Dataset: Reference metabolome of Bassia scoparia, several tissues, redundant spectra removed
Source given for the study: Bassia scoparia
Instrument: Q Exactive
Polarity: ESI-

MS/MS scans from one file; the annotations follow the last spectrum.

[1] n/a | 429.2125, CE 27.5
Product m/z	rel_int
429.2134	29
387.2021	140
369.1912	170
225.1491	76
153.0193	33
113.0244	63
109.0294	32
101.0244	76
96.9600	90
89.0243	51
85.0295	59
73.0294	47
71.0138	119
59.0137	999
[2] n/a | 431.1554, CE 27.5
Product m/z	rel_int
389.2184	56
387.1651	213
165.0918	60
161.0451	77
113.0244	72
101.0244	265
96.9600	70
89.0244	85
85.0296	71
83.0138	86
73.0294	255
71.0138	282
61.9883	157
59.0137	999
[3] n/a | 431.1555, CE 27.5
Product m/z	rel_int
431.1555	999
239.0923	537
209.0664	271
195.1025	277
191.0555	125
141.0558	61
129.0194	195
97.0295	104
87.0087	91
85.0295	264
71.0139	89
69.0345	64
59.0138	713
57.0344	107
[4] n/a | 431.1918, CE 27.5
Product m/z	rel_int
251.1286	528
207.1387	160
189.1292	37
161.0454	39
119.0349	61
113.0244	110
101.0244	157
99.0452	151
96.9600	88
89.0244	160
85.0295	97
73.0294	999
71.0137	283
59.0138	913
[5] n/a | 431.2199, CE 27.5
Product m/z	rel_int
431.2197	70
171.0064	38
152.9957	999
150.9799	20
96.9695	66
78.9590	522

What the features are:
1 (429.2125): The ion is C21H33O9-.
Assigned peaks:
  m/z 59.0137 C2H3O2-
  m/z 71.0138 C3H3O2-
  m/z 73.0294 C3H5O2-
  m/z 85.0295 C4H5O2-
  m/z 89.0243 C3H5O3-
  m/z 101.0244 C4H5O3-
  m/z 113.0244 C5H5O3-
  m/z 225.1491 C13H21O3-
  m/z 387.2021 C19H31O8-
  m/z 429.2134 C21H33O9- precursor
2 (431.1554): The ion is C19H27O11-.
Assigned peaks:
  m/z 59.0137 C2H3O2-
  m/z 71.0138 C3H3O2-
  m/z 73.0294 C3H5O2-
  m/z 83.0138 C4H3O2-
  m/z 85.0296 C4H5O2-
  m/z 89.0244 C3H5O3-
  m/z 101.0244 C4H5O3-
  m/z 113.0244 C5H5O3-
  m/z 161.0451 C6H9O5-
  m/z 165.0918 C10H13O2-
3 (431.1555): C19H27O11-; most likely C19H28O11 as [M-H]-. No structure assigned.
Assigned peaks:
  m/z 57.0344 C3H5O-
  m/z 59.0138 C2H3O2-
  m/z 69.0345 C4H5O-
  m/z 71.0139 C3H3O2-
  m/z 85.0295 C4H5O2-
  m/z 87.0087 C3H3O3-
  m/z 97.0295 C5H5O2-
  m/z 129.0194 C5H5O4-
  m/z 141.0558 C7H9O3-
  m/z 191.0555 C7H11O6-
  m/z 195.1025 C11H15O3-
  m/z 209.0664 C7H13O7-
  m/z 239.0923 C12H15O5-
  m/z 431.1555 C19H27O11- precursor
4 (431.1918): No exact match. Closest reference: a known compound, CC(CCC1C(C(=O)O)=CC(=O)CC1(C)C)OC1OC(CO)C(O)C(O)C1O ([M-H]- 401.1817), shifted by +30.0106 (+CH2O). So [M-H]- of C20H32O10. The formula is firmer than the structure.
Assigned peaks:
  m/z 59.0138 C2H3O2-
  m/z 71.0137 C3H3O2-
  m/z 73.0294 C3H5O2-
  m/z 85.0295 C4H5O2-
  m/z 89.0244 C3H5O3-
  m/z 101.0244 C4H5O3-
  m/z 113.0244 C5H5O3-
  m/z 119.0349 C4H7O4-
  m/z 207.1387 C13H19O2-
  m/z 251.1286 C14H19O4-
5 (431.2199): Lipid LPA 18:3 (C21H37O7P, [M-H]-); chains and positions are not fixed.
Assigned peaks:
  m/z 78.9590 O3P-
  m/z 96.9695 H2O4P-
  m/z 152.9957 C3H6O5P-
  m/z 431.2197 C21H36O7P- precursor
